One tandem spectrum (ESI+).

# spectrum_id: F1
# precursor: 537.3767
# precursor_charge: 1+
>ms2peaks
110.071: 7 [C5H8N3+]
129.102: 30 [C6H13N2O+]
131.082: 12 [C5H11N2O2+]
136.076: 13 [C8H10NO+]
156.077: 7 [C6H10N3O2+]
169.134: 13 [C9H17N2O+]
171.076: 11 [C7H11N2O3+]
197.129: 33 [C10H17N2O2+]
197.165: 12 [C11H21N2O+]
199.144: 8 [C10H19N2O2+]
226.155: 27 [C11H20N3O2+]
286.140: 8 [C12H20N3O5+]
290.186: 9 [C16H24N3O2+]
296.197: 60 [C15H26N3O3+]
307.213: 41 [C16H27N4O2+]
325.224: 53 [C16H29N4O3+]
339.239: 23 [C17H31N4O3+]
381.286: 11 [C20H37N4O3+]
409.281: 16 [C21H37N4O4+]
420.297: 10 [C22H38N5O3+]
424.292: 32 [C21H38N5O4+]
438.308: 37 [C22H40N5O4+]
439.311: 6
492.354: 10 [C26H46N5O4+]
509.382: 32 [C26H49N6O4+]
510.385: 8
519.366: 8 [C27H47N6O4+]
537.376: 100 [C27H49N6O5+ (precursor)]
Annotation: Likely formula C27H48N6O5 ([M+H]+, ion C27H49N6O5+). tR 109 s.

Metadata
Source: Pseudomonas sp. GM24
Mass spectrometer: Q Exactive
This injection: strain: Pseudomonas sp. GM24; material: culture supernatant; method: C18 reverse phase, positive mode, Q Exactive; extract: methanol-water (1:1); medium: R2A
Study: Populus trees 153 microbial isolates
